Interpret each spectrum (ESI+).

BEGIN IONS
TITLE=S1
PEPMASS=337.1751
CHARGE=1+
105.0723 5
110.0774 5
120.0888 9
132.0845 86
133.0867 6
144.1042 23
164.0386 6
165.0220 11
178.0532 24
178.0885 100 C10H12NO2+
179.0922 15
222.0362 7
232.0981 5 C13H14NO3+
278.1049 6 C14H16NO5+ (loss of C3H9N)
END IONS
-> C17H25N2O5+; most likely C17H24N2O5 as [M+H]+. No structure assigned. Likely class: Carboxylic acids and derivatives. Estimated probability 0.96. tR 169 s.
Ranked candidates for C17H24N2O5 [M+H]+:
  CC(C)CC(NC(=O)C(Cc1ccccc1)NCC(=O)O)C(=O)O 0.49
  CC(C)CC(NC(=O)CNC(Cc1ccccc1)C(=O)O)C(=O)O (in silico) 0.05
  something else 0.46

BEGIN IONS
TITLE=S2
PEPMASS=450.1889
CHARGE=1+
130.0547 64
133.0511 18 C5H9O4+
143.1204 16
144.1050 22
145.0650 100 C10H9O+
153.0703 16
166.0900 17 C6H16NO2S+
177.0349 78
178.0176 24 C5H8NO4S+
181.0640 25 C5H13N2O3S+
195.0441 33
199.0723 59 C8H11N2O4+
306.0714 17
393.2122 29
END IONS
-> C18H32N3O8S+; most likely C18H31N3O8S as [M+H]+. No structure assigned. Likely class: Carboxylic acids and derivatives. Estimated probability 0.92. tR 173 s.

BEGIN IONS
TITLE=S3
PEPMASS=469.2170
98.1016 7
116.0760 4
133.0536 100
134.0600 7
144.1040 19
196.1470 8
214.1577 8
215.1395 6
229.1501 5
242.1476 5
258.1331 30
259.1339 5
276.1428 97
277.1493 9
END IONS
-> No annotation. tR 192 s.

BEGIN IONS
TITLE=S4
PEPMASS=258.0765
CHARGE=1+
121.0322 6
123.0486 12
137.0270 14
148.0406 9 C8H6NO2+
149.0272 6
164.0370 5
212.0715 17 C13H10NO2+ (loss of CH2O2)
213.0560 28 C13H9O3+ (loss of CH3NO)
214.0565 7
215.0604 12 C12H9NO3+•
230.0822 17 C13H12NO3+ (loss of CO)
240.0665 46 C14H10NO3+ (loss of H2O)
241.0668 11
258.0768 100 C14H12NO4+ precursor
END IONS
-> C14H12NO4+; most likely C14H11NO4 as [M+H]+. No structure assigned. Estimated probability 0.98. tR 196 s.
Ranked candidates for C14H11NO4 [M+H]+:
  Clitocybin A, O=C1c2cc(O)cc(O)c2CN1c1ccc(O)cc1 0.15
  something else 0.85

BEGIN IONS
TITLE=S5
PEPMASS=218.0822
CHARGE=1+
144.0831 21
145.0667 6 C10H9O+ (loss of C2H3NO2)
154.0663 5 C11H8N+ (loss of CH2O2 + H2O)
157.0564 8
172.0780 100 C11H10NO+ (loss of CH2O2)
173.0844 13 C11H11NO+•
200.0717 6 C12H10NO2+ (loss of H2O)
END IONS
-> C12H12NO3+; most likely C12H11NO3 as [M+H]+. No structure assigned. Estimated probability 0.92. tR 196 s.

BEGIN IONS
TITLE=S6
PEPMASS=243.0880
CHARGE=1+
130.0697 6
145.0791 12
170.0736 18
172.0886 100 C10H10N3+ (loss of C2HNO2)
173.0918 13
198.0682 54 C11H8N3O+ (loss of CH3NO)
199.0695 6
200.0845 8 C11H10N3O+ (loss of HNCO)
216.0781 79 C11H10N3O2+ (loss of HCN)
217.0815 13
243.0882 54 C12H11N4O2+ precursor
END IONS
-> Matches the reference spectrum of lumichrome. Formula C12H10N4O2, ion [M+H]+, structure Cc1cc2nc3[nH]c(=O)[nH]c(=O)c3nc2cc1C. Belongs to Organoheterocyclic compounds > Pteridines and derivatives. tR 200 s.

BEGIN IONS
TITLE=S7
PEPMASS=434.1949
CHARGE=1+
114.1303 12
120.0803 5 C8H10N+
127.1137 5 C8H15O+
129.0695 5 C10H9+
159.0858 100 C8H15OS+
160.0872 13
162.0226 20 C5H8NO3S+
179.0503 21
184.1201 10
202.1255 11
233.0603 10
271.1783 7
287.1432 17 C13H23N2O3S+
359.1686 8
END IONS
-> C18H32N3O7S+; most likely C18H31N3O7S as [M+H]+. No structure assigned. Likely class: Carboxylic acids and derivatives. Estimated probability 0.94. tR 206 s.
Ranked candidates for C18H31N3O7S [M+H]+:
  CCCCCC(=O)CCSCC(NC(=O)CCC(N)C(=O)O)C(=O)NCC(=O)O (in silico) 0.20
  something else 0.80

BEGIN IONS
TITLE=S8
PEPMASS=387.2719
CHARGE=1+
178.1225 24
205.1320 100 C10H18N2NaO+
206.1354 10
END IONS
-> Composition C20H36N4NaO2+; not identified further. Estimated probability 0.98. tR 209 s.

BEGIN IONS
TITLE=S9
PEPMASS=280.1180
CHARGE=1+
166.0528 5
178.0517 100 C9H8NO3+
179.0549 9
192.0667 45 C10H10NO3+ (loss of C4H8O2)
193.0690 5
234.1129 33 C13H16NO3+ (loss of CH2O2)
235.1150 5
END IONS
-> C14H18NO5+; most likely C14H17NO5 as [M+H]+. No structure assigned. Likely class: Carboxylic acids and derivatives. Estimated probability 1.00. tR 213 s.
Ranked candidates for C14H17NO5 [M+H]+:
  CC(C)CC(C(=O)O)N1Cc2c(O)cc(O)cc2C1=O (in silico) 0.22
  something else 0.78

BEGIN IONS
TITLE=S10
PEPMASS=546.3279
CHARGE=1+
116.0761 13
120.0831 17
143.1207 17
171.1136 4 C8H15N2O2+
199.1100 7 C9H15N2O3+
205.0975 20 C11H13N2O2+
233.1654 96 C14H21N2O+
234.1699 16
261.1591 52
262.1635 8
290.1888 6 C16H24N3O2+
318.1805 100
319.1853 16
403.2670 10
END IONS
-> C28H44N5O6+; most likely C28H43N5O6 as [M+H]+. No structure assigned. Likely class: Polypeptides. Estimated probability 0.97. tR 224 s.

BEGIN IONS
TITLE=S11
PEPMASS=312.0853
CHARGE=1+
103.0577 12
107.0542 7
120.0869 24
165.0210 59
166.0270 16
168.0831 11
220.0764 11 C15H10NO+ (loss of C2H4O4)
238.0883 9 C15H12NO2+ (loss of C2H2O3)
248.0749 8
264.0667 20 C16H10NO3+ (loss of CH4O2)
265.0636 10
266.0826 100 C16H12NO3+ (loss of CH2O2)
267.0862 23
268.0948 13
END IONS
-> C17H14NO5+; most likely C17H13NO5 as [M+H]+. No structure assigned. Estimated probability 0.91. tR 226 s.

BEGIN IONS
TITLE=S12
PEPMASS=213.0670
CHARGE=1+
130.0675 4
158.0627 9
185.0724 100 C11H9N2O+ (loss of CO)
186.0574 22 C11H8NO2+ (loss of HCN)
213.0668 61 C12H9N2O2+ precursor
END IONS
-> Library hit: 2-Amino-3H-phenoxazin-3-one; C12H8N2O2; [M+H]+; c12ccccc1nc1cc(N)c(=O)cc-1o2. Class: Organoheterocyclic compounds / Benzoxazines. tR 233 s.

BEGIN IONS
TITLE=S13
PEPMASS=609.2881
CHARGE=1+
138.0587 4
213.1213 4
235.1072 11
259.1671 3
302.0968 4
348.1927 5
369.1786 17
415.1888 8
416.1891 5
496.2492 4 C27H34N3O6+
512.2357 34 C25H35N3NaO7+ (loss of C5H7NO)
513.2390 9
581.2906 3
609.2896 100 C30H42N4NaO8+ precursor
END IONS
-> C30H42N4NaO8+; most likely C30H42N4O8 as [M+Na]+. No structure assigned. Estimated probability 0.92. tR 240 s.

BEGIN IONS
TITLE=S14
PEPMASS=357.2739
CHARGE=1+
130.1260 7
180.1780 11
198.1857 100 C12H24NO+
199.1897 17
END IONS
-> C19H37N2O4+; most likely C19H36N2O4 as [M+H]+. No structure assigned. Likely class: Carboxylic acids and derivatives. Estimated probability 0.91. tR 252 s.

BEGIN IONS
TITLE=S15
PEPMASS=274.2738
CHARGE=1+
102.0977 3
106.0906 11
107.0894 2
117.0694 2
133.1072 1
135.1206 1
145.1027 2
157.0981 1
212.2363 2
230.2468 6
256.2636 24 C16H34NO+ (loss of H2O)
257.2666 4
274.2742 100 C16H36NO2+ precursor
END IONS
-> C16H36NO2+; most likely C16H35NO2 as [M+H]+. No structure assigned. Estimated probability 0.91. tR 295 s.
Ranked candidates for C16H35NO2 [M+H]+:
  Lauryldiethanolamine, CCCCCCCCCCCCN(CCO)CCO 0.10
  something else 0.90

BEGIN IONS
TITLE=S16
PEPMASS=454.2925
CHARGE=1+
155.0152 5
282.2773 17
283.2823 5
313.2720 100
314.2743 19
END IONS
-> Fragments are those of a lysophosphatidylethanolamine. Mass fits LPE 16:0, C21H44NO7P, as [M+H]+. tR 359 s.

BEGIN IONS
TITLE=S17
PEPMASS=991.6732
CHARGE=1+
104.1124 10
184.0754 23
478.3304 5 C24H49NO6P+
496.3393 100
497.3426 26
498.3456 4
991.6768 7 C48H101N2O14P2+ precursor
END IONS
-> Composition C48H101N2O14P2+; not identified further. Likely class: Glycerophospholipids. Estimated probability 0.98. tR 361 s.

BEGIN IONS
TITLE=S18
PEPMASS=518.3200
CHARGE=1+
104.1125 34
146.9852 26 C4H4O4P+
184.0742 6
313.2733 32 C19H37O3+
314.2771 5
459.2472 100 C21H41NaO7P+ (loss of C3H9N)
460.2500 22
518.3183 7
END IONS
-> [M+Na]+ of LPC 16:0, C24H50NO7P. Estimated probability 0.96. tR 361 s.

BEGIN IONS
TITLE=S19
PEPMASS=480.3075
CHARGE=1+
130.0706 5
135.1186 5 C10H15+
137.1436 5
172.1112 4
173.0239 9
185.0608 4 C12H9O2+
206.0462 4
206.2082 4
265.2482 6
285.2593 5 C21H33+
308.2909 12
309.2996 6
339.2894 100 C21H39O3+
340.2909 32
END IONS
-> Level 3: LPE 18:1 | C23H46NO7P | [M+H]+. tR 368 s.

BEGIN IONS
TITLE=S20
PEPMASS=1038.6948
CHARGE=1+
368.2534 51
453.3058 100
454.3087 28
510.3278 17
567.3495 55
568.3515 19
666.4181 60
667.4207 22
751.4715 68
752.4747 30
808.4946 30
809.4964 14
921.5784 27 C44H77N10O11+
922.5822 14
END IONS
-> C50H92N11O12+; most likely C50H91N11O12 as [M+H]+. No structure assigned. Likely class: Polypeptides. Estimated probability 0.97. tR 374 s.
Ranked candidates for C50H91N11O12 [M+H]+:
  CCCCCCCC(=O)NC(C)(C)C(=O)NCC(=O)NC(C(=O)NC(C)(C)C(=O)NCC(=O)NCC(=O)NC(C(=O)NC(C)(C)C(=O)NCC(=O)NC(C(=O)NC(CO)CC(C)C)C(C)CC)C(C)C)C(C)C 0.48
  something else 0.52

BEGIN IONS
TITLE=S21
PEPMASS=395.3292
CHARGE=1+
143.0878 25
155.0880 30
157.1048 58
159.1199 33
183.1184 39 C14H15+
185.1331 33 C14H17+
197.1336 36 C15H17+
199.1502 49 C15H19+
211.1484 100 C16H19+
213.1658 41 C16H21+
223.1490 25 C17H19+
225.1653 28 C17H21+
251.1786 65
253.1949 40 C19H25+
END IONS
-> Composition C28H43O+; not identified further. Likely class: Steroids and steroid derivatives. Estimated probability 1.00. tR 431 s.
Ranked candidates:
  Cerevisterol, CC(C)C(C)C=CC(C)C1CCC2C3=CC(O)C4(O)CC(O)CCC4(C)C3CCC21C as [M+H-2H2O]+ 0.16
  ergosta-5,7,22,24(28)-tetraen-3beta-ol, C=C(C=CC(C)C1CCC2C3=CC=C4CC(O)CCC4(C)C3CCC21C)C(C)C as [M+H]+ 0.14
  2beta,3beta,12alpha-trihydroxyergosta-7,22-diene, CC(C)C(C)C=CC(C)C1CCC2C3=CCC4CC(O)C(O)CC4(C)C3CC(O)C21C as [M+H-2H2O]+ 0.06
  something else 0.64

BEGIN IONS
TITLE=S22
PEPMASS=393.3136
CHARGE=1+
183.1186 25 C14H15+
195.1177 36 C15H15+
197.1337 41 C15H17+
209.1339 100 C16H17+
211.1499 42 C16H19+
215.1439 28 C15H19O+
221.1338 62 C17H17+
223.1492 61 C17H19+
227.1445 94 C16H19O+
239.1447 29 C17H19O+
241.1589 66 C17H21O+
249.1656 69 C19H21+
251.1789 31 C19H23+
267.1738 80 C19H23O+
END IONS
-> Best ion formula, uncertain: C28H41O+. Estimated probability 0.80. tR 456 s.

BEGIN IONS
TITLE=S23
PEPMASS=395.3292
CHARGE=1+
157.1038 69
159.1178 46 C12H15+
171.1169 43 C13H15+
185.1332 40 C14H17+
197.1340 35 C15H17+
199.1499 59 C15H19+
209.1345 39 C16H17+
211.1493 100 C16H19+
213.1648 73 C16H21+
223.1525 29
225.1632 36
251.1805 89 C19H23+
253.1968 73 C19H25+
377.3220 29 C28H41+ (loss of H2O)
END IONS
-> Composition C28H43O+; not identified further. Likely class: Steroids and steroid derivatives. Estimated probability 1.00. tR 485 s.
Ranked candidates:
  Cerevisterol, CC(C)C(C)C=CC(C)C1CCC2C3=CC(O)C4(O)CC(O)CCC4(C)C3CCC21C as [M+H-2H2O]+ 0.22
  ergosta-5,7,22,24(28)-tetraen-3beta-ol, C=C(C=CC(C)C1CCC2C3=CC=C4CC(O)CCC4(C)C3CCC21C)C(C)C as [M+H]+ 0.14
  2beta,3beta,12alpha-trihydroxyergosta-7,22-diene, CC(C)C(C)C=CC(C)C1CCC2C3=CCC4CC(O)C(O)CC4(C)C3CC(O)C21C as [M+H-2H2O]+ 0.06
  something else 0.58

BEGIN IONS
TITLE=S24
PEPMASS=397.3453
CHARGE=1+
157.1036 51
159.1194 25
169.1032 30 C13H13+
183.1158 33
185.1355 39
197.1332 99 C15H17+
199.1503 53 C15H19+
211.1505 100 C16H19+
213.1642 47 C16H21+
225.1648 45 C17H21+
239.1815 25 C18H23+
253.1948 22 C19H25+
379.3322 52
397.3447 24 C28H45O+ precursor
END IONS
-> Composition C28H45O+; not identified further. Likely class: Steroids and steroid derivatives. Estimated probability 1.00. tR 497 s.

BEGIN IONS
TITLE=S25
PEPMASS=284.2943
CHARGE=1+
95.0903 1
97.1077 2
98.1023 2
111.1213 1
154.1644 1
196.2081 1 C13H26N+ (loss of C5H12O)
210.2259 1
224.2409 1
238.2533 2 C16H32N+ (loss of C2H6O)
266.2839 16 C18H36N+ (loss of H2O)
267.2881 3
284.2946 100 C18H38NO+ precursor
END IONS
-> C18H38NO+; most likely C18H37NO as [M+H]+. No structure assigned. Estimated probability 0.97. tR 509 s.
Ranked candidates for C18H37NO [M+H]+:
  N-octadecylidenehydroxylamine, CCCCCCCCCCCCCCCCCC=NO 0.32
  N-octadecan-2-ylidenehydroxylamine, CCCCCCCCCCCCCCCCC(C)=NO 0.13
  something else 0.55

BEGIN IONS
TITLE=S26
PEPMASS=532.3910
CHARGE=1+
263.0861 5
284.3310 12 C19H42N+
319.1443 27
320.1494 5
375.2077 100 C22H32O3P+
376.2119 20
431.2670 24
432.2782 9
487.3334 9 C30H48O3P+ (loss of C2H7N)
END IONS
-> Composition C32H55NO3P+; not identified further. Likely class: Benzene and substituted derivatives. Estimated probability 0.98. tR 517 s.
Ranked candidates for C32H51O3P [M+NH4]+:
  Irgafos 38, CCOP(Oc1c(C)cc(C(C)(C)C)cc1C(C)(C)C)Oc1c(C)cc(C(C)(C)C)cc1C(C)(C)C 0.30
  something else 0.70

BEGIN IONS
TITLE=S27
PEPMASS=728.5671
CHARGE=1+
259.2413 15
272.2581 17 C16H34NO2+
276.2681 100 C19H34N+
277.2713 21
294.2780 11
338.3046 4 C21H40NO2+
350.3058 4 C22H40NO2+
368.3137 11
530.4909 16
531.4951 6
532.5042 5
548.5014 8
END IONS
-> [M+H]+ of HexCer 35:2;O3, C41H77NO9. Estimated probability 0.96. tR 525 s.

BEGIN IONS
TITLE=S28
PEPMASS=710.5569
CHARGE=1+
259.2415 16 C19H31+
272.2568 11
276.2679 100 C19H34N+
277.2725 20
294.2777 8
308.1478 9
338.3040 4
368.3140 6
530.4925 12
531.4945 5
532.5085 7 C35H66NO2+
END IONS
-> Composition C41H76NO8+; not identified further. Likely class: Sphingolipids. Estimated probability 0.99. tR 527 s.

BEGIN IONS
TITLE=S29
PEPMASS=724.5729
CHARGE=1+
108.0861 6
259.2415 13 C19H31+
260.2496 6
262.2504 19
276.2688 100 C19H34N+
277.2744 24
286.2705 13
287.2733 6
294.2788 11 C19H36NO+
299.0578 6
544.5117 10 C36H66NO2+
545.5152 10
546.5330 6
721.4871 6
END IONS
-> C42H78NO8+; most likely C42H77NO8 as [M+H]+. No structure assigned. Likely class: Sphingolipids. Estimated probability 0.92. tR 541 s.

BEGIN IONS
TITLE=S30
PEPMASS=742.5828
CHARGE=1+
259.2429 14 C19H31+
262.2536 29 C18H32N+
276.2687 100 C19H34N+
277.2717 18
280.2639 5 C18H34NO+
286.2724 15
290.2867 5 C20H36N+
294.2805 11 C19H36NO+
382.3318 9 C23H44NO3+
544.5084 19
545.5162 8 C33H69O5+
546.5191 5
562.5205 10 C36H68NO3+
563.5157 5
END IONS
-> [M+H]+ of HexCer 36:2;O3, C42H79NO9. Estimated probability 0.96. tR 542 s.

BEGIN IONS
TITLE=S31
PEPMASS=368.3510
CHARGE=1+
282.3154 100 C19H40N+ (loss of C4H6O2)
283.3177 18
308.3292 5
312.3248 5
326.3414 19 C21H44NO+ (loss of C2H2O)
368.3530 5 C23H46NO2+ precursor
END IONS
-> Composition C23H46NO2+; not identified further. Estimated probability 0.99. tR 546 s.

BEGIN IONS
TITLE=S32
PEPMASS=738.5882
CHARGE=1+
239.0905 7
247.2386 4
257.1049 7 C12H17O6+
259.2425 8 C19H31+
276.2690 100 C19H34N+
277.2713 22
294.2787 9 C19H36NO+
300.2897 14 C18H38NO2+
396.3423 7
558.5266 11 C37H68NO2+
559.5241 5 C41H67+
560.5320 6 C33H70NO5+
735.4946 9
736.5090 7
END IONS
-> C43H80NO8+; most likely C43H79NO8 as [M+H]+. No structure assigned. Likely class: Sphingolipids. Estimated probability 0.92. tR 554 s.

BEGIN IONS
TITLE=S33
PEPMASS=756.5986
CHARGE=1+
247.2426 4 C18H31+
259.2424 16 C19H31+
276.2683 100 C19H34N+
277.2711 21
294.2789 11 C19H36NO+
300.2890 18 C18H38NO2+
396.3456 10
558.5234 18
559.5259 7
560.5374 5
576.5338 9 C37H70NO3+
END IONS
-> C43H82NO9+; most likely C43H81NO9 as [M+H]+. No structure assigned. Likely class: Sphingolipids. Estimated probability 1.00. tR 555 s.

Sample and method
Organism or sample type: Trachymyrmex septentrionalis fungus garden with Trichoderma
Acquired on: impact
Treatment: Trichoderma sp. JKS1884
Material: fungus garden
Extract: dichloromethane-methanol 2:1
Data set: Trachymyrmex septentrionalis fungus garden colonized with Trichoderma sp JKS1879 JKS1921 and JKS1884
